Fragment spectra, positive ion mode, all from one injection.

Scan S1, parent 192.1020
Top, above 50% of base peak:
192.102 [precursor]
High, 20-50%:
149.084 [C9H11NO+•]
Mid, 5-20%:
99.044 [C5H7O2+ (C6H7N lost)] 157.086 174.149 146.097 [C10H12N+ (CH2O2 lost)] 156.139 86.060 [C4H8NO+]
Low, below 5%:
71.948
Annotation: Ion formula C11H14NO2+; adduct and structure open. Eluted at 32 s.

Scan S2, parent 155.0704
Top, above 50% of base peak:
81.070 [C6H9+ (C2H2O3 lost)] 95.049 [C6H7O+ (C2H4O2 lost)] 111.044 [C6H7O2+ (C2H4O lost)] 109.065 [C7H9O+ (CH2O2 lost)] 97.065 [C6H9O+ (C2H2O2 lost)] 67.055 [C5H7+ (C3H4O3 lost)]
High, 20-50%:
95.086 99.044 [C5H7O2+ (C3H4O lost)] 137.060 [C8H9O2+ (H2O lost)] 109.101 127.075 [C7H11O2+ (CO lost)] 155.071 [precursor] 83.049 [C5H7O+ (C3H4O2 lost)]
Mid, 5-20%:
93.070 [C7H9+ (CH2O3 lost)] 85.065 [C5H9O+ (C3H2O2 lost)] 71.049 [C4H7O+ (C4H4O2 lost)] 79.055 [C6H7+ (C2H4O3 lost)] 85.029 [C4H5O2+ (C4H6O lost)]
Annotation: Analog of 2-(hydroxymethyl)benzoic acid (O=C(O)c1ccccc1CO); mass difference +2.0157, +H2. Ion C8H11O3+, neutral C8H10O3. Treat the relationship as a lead only. Eluted at 66 s.

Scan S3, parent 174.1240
Top, above 50% of base peak:
115.076 [C6H11O2+ (CH5N3 lost)] 174.124 [precursor] 87.044 [C4H7O2+ (C3H9N3 lost)]
Mid, 5-20%:
128.082 [C5H10N3O+ (C2H6O lost)] 100.050 [C3H6N3O+ (C4H10O lost)] 99.044 [C5H7O2+ (C2H9N3 lost)] 97.028 77.999 77.995 156.138 86.060 [C4H8NO+ (C3H8N2O lost)] 136.934
Annotation: Likely formula C7H15N3O2 ([M+H]+, ion C7H16N3O2+). Eluted at 37 s.
Chance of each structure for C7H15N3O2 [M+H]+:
- ethyl 4-(diaminomethylideneamino)butanoate, CCOC(=O)CCCNC(=N)N (in silico): 0.17
- none of these: 0.83

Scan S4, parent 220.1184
Top, above 50% of base peak:
185.081 [C9H13O4+ (H2O + NH3 lost)] 167.070 [C9H11O3+ (2 H2O + NH3 lost)]
High, 20-50%:
176.118 125.060 [C7H9O2+ (C2H9NO3 lost)] 95.060 121.065 [C8H9O+ (CH9NO4 lost)] 149.060 [C9H9O2+ (H9NO3 lost)] 139.076 [C8H11O2+ (CH7NO3 lost)] 143.070 [C7H11O3+ (C2H7NO2 lost)]
Mid, 5-20%:
141.090 [C8H13O2+ (CH5NO3 lost)] 132.081 123.081 [C8H11O+ (CH7NO4 lost)] 91.892 180.018 107.049 [C7H7O+]
Annotation: Likely formula C9H14O5 ([M+NH4]+, ion C9H18NO5+). Eluted at 36 s.
Chance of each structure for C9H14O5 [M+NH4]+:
- O=C(O)CCC1CCC(CC(=O)O)O1 (in silico): 0.12
- none of these: 0.88

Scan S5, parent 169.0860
Top, above 50% of base peak:
109.065 [C7H9O+ (C2H4O2 lost)] 123.081 [C8H11O+ (CH2O2 lost)] 141.091 [C8H13O2+ (CO lost)] 81.070 [C6H9+ (C3H4O3 lost)]
High, 20-50%:
123.044 [C7H7O2+ (C2H6O lost)] 95.086 [C7H11+ (C2H2O3 lost)] 141.055 [C7H9O3+ (C2H4 lost)] 111.044 [C6H7O2+ (C3H6O lost)] 151.076 [C9H11O2+ (H2O lost)] 95.049 [C6H7O+ (C3H6O2 lost)] 109.028 [C6H5O2+ (C3H8O lost)]
Mid, 5-20%:
151.039 133.029 105.070 [C8H9+ (CH2O2 + H2O lost)] 169.086 [precursor] 97.065 [C6H9O+ (C3H4O2 lost)] 99.081 [C6H11O+ (C3H2O2 lost)] 79.055 [C6H7+ (C3H6O3 lost)]
Annotation: Ion formula C9H13O3+; adduct and structure open. Eluted at 33 s.

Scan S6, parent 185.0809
Top, above 50% of base peak:
125.060 [C7H9O2+ (C2H4O2 lost)]
High, 20-50%:
85.065 121.065 [C8H9O+ (CH2O2 + H2O lost)] 109.065 [C7H9O+ (C2H4O3 lost)] 139.076 [C8H11O2+ (CH2O2 lost)] 111.081 [C7H11O+ (C2H2O3 lost)]
Mid, 5-20%:
97.065 [C6H9O+ (C3H4O3 lost)] 167.107 149.060 [C9H9O2+ (2 H2O lost)] 107.086 125.096 93.070 [C7H9+ (C2H4O4 lost)] 149.096 167.071 [C9H11O3+ (H2O lost)] 121.101 79.055 [C6H7+] 185.081 [precursor] 95.086 [C7H11+ (C2H2O4 lost)]
Annotation: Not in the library, but it fragments like Hydroxyphenyllactic acid (O=C(O)C(O)Cc1ccc(O)cc1) offset by +2.0157 = +H2. Formula C9H12O4, [M+H]+. The formula is firmer than the structure. Eluted at 57 s.

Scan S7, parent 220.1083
Top, above 50% of base peak:
176.118 [C10H14N3+ (CO2 lost)] 95.061 [C5H7N2+]
High, 20-50%:
94.065 [C6H8N+] 82.066 [C5H8N+] 185.081
Mid, 5-20%:
60.045 [C2H6NO+] 90.055 [C3H8NO2+] 167.071 132.081 [C9H10N+ (C2H4N2O2 lost)] 85.065 [C5H9O+] 159.092 [C10H11N2+ (CH3NO2 lost)] 143.070 174.077 87.100 125.060 [C7H9O2+ (C4H5N3 lost)] 139.075 [C8H11O2+ (C3H3N3 lost)] 83.060 [C4H7N2+] 174.131
Annotation: Likely formula C11H13N3O2 ([M+H]+, ion C11H14N3O2+). Eluted at 27 s.

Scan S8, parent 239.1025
Top, above 50% of base peak:
136.076 [C8H10NO+] 182.081 [C9H12NO3+ (C2H3NO lost)] 221.093 165.055 [C9H9O3+ (C2H6N2O lost)]
High, 20-50%:
239.102 [precursor] 193.098 [C10H13N2O2+ (CH2O2 lost)]
Mid, 5-20%:
121.040 123.045 [C7H7O2+] 179.069 219.272 166.086 139.051 137.169 125.109
Annotation: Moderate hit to Gly-Tyr, NCC(O)=NC(Cc1ccc(O)cc1)C(=O)O; C11H14N2O4 as [M+H]+. The formula is firmer than the structure. Eluted at 27 s.

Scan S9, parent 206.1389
Top, above 50% of base peak:
76.076 [C3H10NO+] 206.139 [precursor]
High, 20-50%:
188.128 [C9H18NO3+ (H2O lost)] 146.071 102.055 [C4H8NO2+]
Mid, 5-20%:
171.066 170.118 [C9H16NO2+ (2 H2O lost)] 113.060 [C6H9O2+ (C3H11NO2 lost)] 125.060 [C7H9O2+ (C2H11NO2 lost)] 58.066 [C3H8N+] 153.091 [C9H13O2+ (2 H2O + NH3 lost)] 74.024 [C2H4NO2+] 111.081 [C7H11O+ (C2H9NO3 lost)] 188.082 95.049 [C6H7O+] 83.049 [C5H7O+] 85.065 [C5H9O+] 171.102 [C9H15O3+ (H2O + NH3 lost)]
Annotation: Ion formula C9H20NO4+; adduct and structure open. Eluted at 29 s.

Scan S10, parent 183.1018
Top, above 50% of base peak:
95.049 [C6H7O+ (C4H8O2 lost)] 123.044 [C7H7O2+ (C3H8O lost)] 123.081 [C8H11O+ (C2H4O2 lost)] 165.091 [C10H13O2+ (H2O lost)]
High, 20-50%:
125.060 [C7H9O2+ (C3H6O lost)] 95.086 [C7H11+ (C3H4O3 lost)] 113.964 137.096 [C9H13O+ (CH2O2 lost)] 97.065 [C6H9O+ (C4H6O2 lost)] 155.070 [C8H11O3+ (C2H4 lost)] 70.065 137.060 [C8H9O2+ (C2H6O lost)] 109.065 [C7H9O+ (C3H6O2 lost)] 116.071 140.047 [C7H8O3+•] 183.102 [precursor] 133.028 119.086 [C9H11+ (CH2O2 + H2O lost)]
Annotation: Ion C10H15O3+; neutral C10H14O3, RDBE 4; structure open. Eluted at 27 s.

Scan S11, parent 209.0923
Top, above 50% of base peak:
191.082 [C10H11N2O2+ (H2O lost)]
High, 20-50%:
177.055 209.094 [precursor]
Mid, 5-20%:
149.060 [C9H9O2+ (CH4N2O lost)] 71.049 [C4H7O+] 121.040 [C6H5N2O+ (C4H8O2 lost)] 131.049 [C9H7O+ (CH6N2O2 lost)] 121.065 [C8H9O+ (C2H4N2O2 lost)] 139.051 [C6H7N2O2+ (C4H6O lost)] 159.045
Annotation: Likely formula C10H12N2O3 ([M+H]+, ion C10H13N2O3+). Eluted at 24 s.
Chance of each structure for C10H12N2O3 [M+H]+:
- 2-(butanoylamino)pyridine-3-carboxylic acid, CCCC(=O)Nc1ncccc1C(=O)O: 0.45
- 2-(2-methylpropanoylamino)pyridine-3-carboxylic acid, CC(C)C(=O)Nc1ncccc1C(=O)O: 0.17
- none of these: 0.38

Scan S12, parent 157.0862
Top, above 50% of base peak:
97.065 [C6H9O+ (C2H4O2 lost)] 97.029 [C5H5O2+ (C3H8O lost)] 111.081 [C7H11O+ (CH2O2 lost)]
High, 20-50%:
139.076 [C8H11O2+ (H2O lost)] 99.044 [C5H7O2+ (C3H6O lost)] 69.070 [C5H9+ (C3H4O3 lost)] 125.024 115.076 [C6H11O2+ (C2H2O lost)] 71.050 [C4H7O+ (C4H6O2 lost)]
Mid, 5-20%:
93.070 [C7H9+ (CH2O2 + H2O lost)] 83.049 [C5H7O+ (C3H6O2 lost)] 69.034 [C4H5O+ (C4H8O2 lost)] 55.018 [C3H3O+] 111.044 [C6H7O2+ (C2H6O lost)] 55.055 [C4H7+] 111.075 115.087 83.086 [C6H11+ (C2H2O3 lost)]
Annotation: Ion formula C8H13O3+; adduct and structure open. Eluted at 26 s.

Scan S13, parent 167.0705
Top, above 50% of base peak:
167.070 [precursor]
Mid, 5-20%:
109.065 [C7H9O+ (C2H2O2 lost)] 125.060 [C7H9O2+ (C2H2O lost)] 107.086 121.065 [C8H9O+ (CH2O2 lost)] 84.960 93.070 [C7H9+ (C2H2O3 lost)] 149.060 [C9H9O2+ (H2O lost)] 79.054 [C6H7+ (C3H4O3 lost)] 121.101 123.044 [C7H7O2+ (C2H4O lost)] 121.084 81.070 [C6H9+ (C3H2O3 lost)] 97.065 [C6H9O+ (C3H2O2 lost)] 85.065 [C5H9O+ (C4H2O2 lost)] 125.096
Low, below 5%:
149.096 111.081 [C7H11O+ (C2O2 lost)]
Annotation: Ion formula C9H11O3+; adduct and structure open. Eluted at 37 s.

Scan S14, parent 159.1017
Top, above 50% of base peak:
97.065 [C6H9O+ (C2H6O2 lost)]
High, 20-50%:
141.091 [C8H13O2+ (H2O lost)] 81.070 [C6H9+ (C2H6O3 lost)]
Mid, 5-20%:
99.081 [C6H11O+ (C2H4O2 lost)] 95.086 [C7H11+ (CH2O2 + H2O lost)] 123.081 [C8H11O+ (2 H2O lost)] 113.096 [C7H13O+ (CH2O2 lost)]
Low, below 5%:
132.081
Annotation: Likely formula C8H14O3 ([M+H]+, ion C8H15O3+). Eluted at 56 s.

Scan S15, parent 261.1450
Top, above 50% of base peak:
86.097 [C5H12N+] 132.102 [C6H14NO2+]
High, 20-50%:
84.045 [C4H6NO+]
Mid, 5-20%:
198.112 [C10H16NO3+ (CH5NO2 lost)] 244.119 [C11H18NO5+ (NH3 lost)] 78.000 130.050 [C5H8NO3+] 170.118 [C9H16NO2+ (C2H5NO3 lost)] 251.901 232.057 60.067 125.096 245.918 145.035 73.974 59.969
Annotation: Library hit: gamma-Glutamylleucine; C11H20N2O5; [M+H]+; CC(C)CC(N=C(O)CCC(N)C(=O)O)C(=O)O. Stereochemistry is not determined. Eluted at 44 s.

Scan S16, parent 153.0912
Top, above 50% of base peak:
95.049 [C6H7O+ (C3H6O lost)] 111.081 [C7H11O+ (C2H2O lost)]
High, 20-50%:
111.044 [C6H7O2+ (C3H6 lost)] 121.040 125.060 [C7H9O2+ (C2H4 lost)]
Mid, 5-20%:
109.065 [C7H9O+ (C2H4O lost)] 93.070 [C7H9+ (C2H4O2 lost)] 153.092 [precursor] 107.049 [C7H7O+ (C2H6O lost)] 107.086 [C8H11+ (CH2O2 lost)] 79.055 [C6H7+ (C3H6O2 lost)] 81.070 [C6H9+ (C3H4O2 lost)] 135.080 [C9H11O+ (H2O lost)] 91.054 [C7H7+ (C2H6O2 lost)] 67.055 [C5H7+ (C4H6O2 lost)] 65.039 [C5H5+ (C4H8O2 lost)] 97.065 [C6H9O+ (C3H4O lost)] 55.018 [C3H3O+ (C6H10O lost)]
Annotation: Ion formula C9H13O2+; adduct and structure open. Eluted at 27 s.

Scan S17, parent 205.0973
Top, above 50% of base peak:
188.071 [C11H10NO2+ (NH3 lost)] 146.060 [C9H8NO+ (C2H5NO lost)]
Mid, 5-20%:
144.081 [C10H10N+ (CH3NO2 lost)] 159.092 [C10H11N2+ (CH2O2 lost)] 118.065 [C8H8N+ (C3H5NO2 lost)]
Low, below 5%:
170.060 [C11H8NO+ (H2O + NH3 lost)] 132.081 [C9H10N+ (C2H3NO2 lost)]
Annotation: Putatively Tryptophan (C11H12N2O2, [M+H]+): NC(Cc1c[nH]c2ccccc12)C(=O)O The spectrum does not separate it from O=C(O)CNCc1c[nH]c2ccccc12. Eluted at 62 s.

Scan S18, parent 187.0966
Top, above 50% of base peak:
141.091 [C8H13O2+ (CH2O2 lost)] 81.070 [C6H9+]
High, 20-50%:
99.081 [C6H11O+ (C3H4O3 lost)] 127.076 [C7H11O2+ (C2H4O2 lost)] 109.065 [C7H9O+ (C2H6O3 lost)] 123.081 [C8H11O+ (CH2O2 + H2O lost)] 169.086 [C9H13O3+ (H2O lost)] 95.086 [C7H11+ (C2H4O4 lost)]
Mid, 5-20%:
151.076 [C9H11O2+ (2 H2O lost)] 97.065 [C6H9O+ (C3H6O3 lost)] 111.044 [C6H7O2+ (C3H8O2 lost)] 95.049 [C6H7O+ (C3H8O3 lost)] 99.044 [C5H7O2+ (C4H8O2 lost)] 79.055 [C6H7+]
Low, below 5%:
71.049 [C4H7O+]
Annotation: Ion formula C9H15O4+; adduct and structure open. Eluted at 34 s.

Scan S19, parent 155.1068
Top, above 50% of base peak:
81.070 [C6H9+ (C3H6O2 lost)] 95.049 [C6H7O+ (C3H8O lost)] 155.107 [precursor] 97.065 [C6H9O+ (C3H6O lost)] 67.055 [C5H7+ (C4H8O2 lost)] 109.065 [C7H9O+ (C2H6O lost)] 111.044 [C6H7O2+ (C3H8 lost)] 99.044 [C5H7O2+ (C4H8 lost)] 95.086 [C7H11+ (C2H4O2 lost)]
High, 20-50%:
127.075 [C7H11O2+ (C2H4 lost)] 137.060 109.101 [C8H13+ (CH2O2 lost)] 71.050 [C4H7O+ (C5H8O lost)] 83.049 [C5H7O+ (C4H8O lost)] 137.096 [C9H13O+ (H2O lost)] 93.070 [C7H9+ (C2H6O2 lost)] 85.065 [C5H9O+ (C4H6O lost)] 85.029 [C4H5O2+ (C5H10 lost)]
Annotation: Ion formula C9H15O2+; adduct and structure open. Eluted at 68 s.

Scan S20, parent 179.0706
Top, above 50% of base peak:
147.044 [C9H7O2+ (CH4O lost)]
High, 20-50%:
119.049 [C8H7O+ (C2H4O2 lost)]
Mid, 5-20%:
179.069 [precursor] 97.028 [C5H5O2+ (C5H6O lost)] 91.054 [C7H7+ (C3H4O3 lost)] 161.060 [C10H9O2+ (H2O lost)] 137.060 [C8H9O2+ (C2H2O lost)] 153.050
Low, below 5%:
105.070 [C8H9+ (C2H2O3 lost)] 151.075 [C9H11O2+ (CO lost)] 87.044 [C4H7O2+ (C6H4O lost)] 55.018 [C3H3O+]
Annotation: Ion formula C10H11O3+; adduct and structure open. Eluted at 25 s.
Chance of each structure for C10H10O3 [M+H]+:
- Methyl 4-hydroxycinnamate, COC(=O)C=Cc1ccc(O)cc1: 0.30
- Coniferyl aldehyde, COc1cc(C=CC=O)ccc1O: 0.12
- none of these: 0.58

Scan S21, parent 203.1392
Top, above 50% of base peak:
86.097 [C5H12N+]
High, 20-50%:
157.076
Mid, 5-20%:
143.034 125.060 [C7H9O2+ (C2H10N2O lost)] 167.071
Low, below 5%:
83.049 [C5H7O+]
Annotation: Likely formula C9H18N2O3 ([M+H]+, ion C9H19N2O3+). Eluted at 24 s.
Chance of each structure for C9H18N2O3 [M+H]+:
- Ala-Ile, CCC(C)C(NC(=O)C(C)N)C(=O)O: 0.22
- Ala-Leu, CC(C)CC(NC(=O)C(C)N)C(=O)O: 0.04
- none of these: 0.74

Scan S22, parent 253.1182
Top, above 50% of base peak:
253.118 [precursor] 139.050 [C6H7N2O2+]
High, 20-50%:
235.072
Mid, 5-20%:
97.065 [C6H9O+] 235.107 [C12H15N2O3+ (H2O lost)] 69.070 [C5H9+] 121.040 [C6H5N2O+] 73.065 [C4H9O+]
Low, below 5%:
77.989 217.061
Annotation: Likely formula C12H16N2O4 ([M+H]+, ion C12H17N2O4+). Eluted at 30 s.

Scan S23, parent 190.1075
Top, above 50% of base peak:
137.060 [C8H9O2+ (2 H2O + NH3 lost)] 173.081 [C8H13O4+ (NH3 lost)]
High, 20-50%:
155.071 [C8H11O3+ (H2O + NH3 lost)]
Mid, 5-20%:
109.065 [C7H9O+ (CH7NO3 lost)] 127.075 [C7H11O2+ (CH5NO2 lost)] 111.044 [C6H7O2+ (C2H9NO2 lost)] 81.070 [C6H9+] 78.008 78.013
Annotation: Ion formula C8H16NO4+; adduct and structure open. Eluted at 65 s.

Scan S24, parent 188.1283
Top, above 50% of base peak:
142.123 [C8H16NO+ (CH2O2 lost)]
High, 20-50%:
86.060 [C4H8NO+] 99.044 [C5H7O2+ (C4H11NO lost)]
Mid, 5-20%:
73.053 86.097 [C5H12N+] 59.050 [C3H7O+] 188.128 [precursor] 70.066 [C4H8N+] 132.066 [C5H10NO3+ (C4H8 lost)] 142.086 [C7H12NO2+ (C2H6O lost)] 128.107 [C7H14NO+ (C2H4O2 lost)] 77.987 69.070 [C5H9+] 124.076 [C7H10NO+ (C2H8O2 lost)]
Low, below 5%:
170.082 84.045 [C4H6NO+] 160.133 [C8H18NO2+ (CO lost)]
Annotation: Ion formula C9H18NO3+; adduct and structure open. Eluted at 27 s.

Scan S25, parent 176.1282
Top, above 50% of base peak:
141.091 [C8H13O2+ (H2O + NH3 lost)] 97.065 [C6H9O+ (C2H9NO2 lost)]
Mid, 5-20%:
123.080 [C8H11O+ (2 H2O + NH3 lost)] 81.070 [C6H9+ (C2H9NO3 lost)]
Low, below 5%:
159.077 159.102 [C8H15O3+ (NH3 lost)]
Annotation: Likely formula C8H14O3 ([M+NH4]+, ion C8H18NO3+). Eluted at 63 s.

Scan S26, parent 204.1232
Top, above 50% of base peak:
141.091 [C8H13O2+ (CH5NO2 lost)] 169.086 [C9H13O3+ (H2O + NH3 lost)]
High, 20-50%:
109.065 [C7H9O+ (C2H9NO3 lost)] 81.070 [C6H9+] 187.097 [C9H15O4+ (NH3 lost)] 127.076 [C7H11O2+ (C2H7NO2 lost)]
Mid, 5-20%:
123.080 [C8H11O+ (CH7NO3 lost)] 99.081 [C6H11O+] 151.076 [C9H11O2+ (2 H2O + NH3 lost)] 60.045 86.060 95.085 [C7H11+] 77.992 133.105 114.055
Low, below 5%:
85.029 [C4H5O2+]
Annotation: Ion formula C9H18NO4+; adduct and structure open. Eluted at 34 s.

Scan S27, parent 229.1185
Top, above 50% of base peak:
72.081 [C4H10N+] 183.113 [C9H15N2O2+ (CH2O2 lost)] 84.045 [C4H6NO+] 118.086 [C5H12NO2+]
High, 20-50%:
70.066 [C4H8N+] 167.071 [C9H11O3+ (CH6N2O lost)]
Mid, 5-20%:
229.121 [precursor] 155.118 [C8H15N2O+ (C2H2O3 lost)] 138.091 [C8H12NO+ (C2H5NO3 lost)] 116.071 [C5H10NO2+] 169.086 [C9H13O3+ (CH4N2O lost)] 86.097 [C5H12N+] 151.075 [C9H11O2+ (CH6N2O2 lost)]
Annotation: Ion formula C10H17N2O4+; adduct and structure open. Eluted at 43 s.
Chance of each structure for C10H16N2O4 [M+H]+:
- Pyroglutamylvaline, CC(C)C(NC(=O)C1CCC(=O)N1)C(=O)O: 0.29
- 3-(3,6-dioxo-5-propan-2-ylpiperazin-2-yl)propanoic acid, CC(C)C1NC(=O)C(CCC(=O)O)NC1=O: 0.07
- none of these: 0.64

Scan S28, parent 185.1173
Top, above 50% of base peak:
85.065 [C5H9O+] 125.060 [C7H9O2+ (C3H8O lost)] 109.065 [C7H9O+ (C3H8O2 lost)] 107.086 [C8H11+ (C2H6O3 lost)]
High, 20-50%:
167.107 [C10H15O2+ (H2O lost)] 125.096 [C8H13O+ (C2H4O2 lost)] 121.065 [C8H9O+ (C2H8O2 lost)] 149.060 167.070 121.101 [C9H13+ (CH2O2 + H2O lost)] 93.070 [C7H9+ (C3H8O3 lost)] 149.096 [C10H13O+ (2 H2O lost)] 79.054 [C6H7+] 111.080 [C7H11O+ (C3H6O2 lost)] 139.075 [C8H11O2+ (C2H6O lost)] 95.086 [C7H11+ (C3H6O3 lost)] 131.086 [C10H11+ (3 H2O lost)] 97.065 [C6H9O+ (C4H8O2 lost)]
Annotation: Likely formula C10H16O3 ([M+H]+, ion C10H17O3+). Eluted at 61 s.
Chance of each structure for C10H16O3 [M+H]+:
- 3-isopropenyl-6-oxoheptanoic acid, C=C(C)C(CCC(C)=O)CC(=O)O: 0.14
- none of these: 0.86

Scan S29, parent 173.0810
Top, above 50% of base peak:
137.060 [C8H9O2+ (2 H2O lost)] 109.065 [C7H9O+ (CH2O2 + H2O lost)]
High, 20-50%:
81.070 [C6H9+ (C2H4O4 lost)] 127.076 [C7H11O2+ (CH2O2 lost)] 111.044 [C6H7O2+ (C2H6O2 lost)]
Mid, 5-20%:
155.071 [C8H11O3+ (H2O lost)] 155.107 97.065 [C6H9O+ (C2H4O3 lost)] 173.081 [precursor] 99.044 [C5H7O2+ (C3H6O2 lost)] 85.065 [C5H9O+ (C3H4O3 lost)] 93.070 [C7H9+ (CH4O4 lost)] 95.086 [C7H11+ (CH2O4 lost)]
Low, below 5%:
83.049 [C5H7O+ (C3H6O3 lost)] 85.029 [C4H5O2+ (C4H8O2 lost)] 95.049 [C6H7O+ (C2H6O3 lost)] 67.055 [C5H7+]
Annotation: Ion formula C8H13O4+; adduct and structure open. Eluted at 66 s.

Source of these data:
Organism or sample type: Homo sapiens
MS platform: Q Exactive
Material: skin swab
Study: Pharm vs Control Skin study
Repository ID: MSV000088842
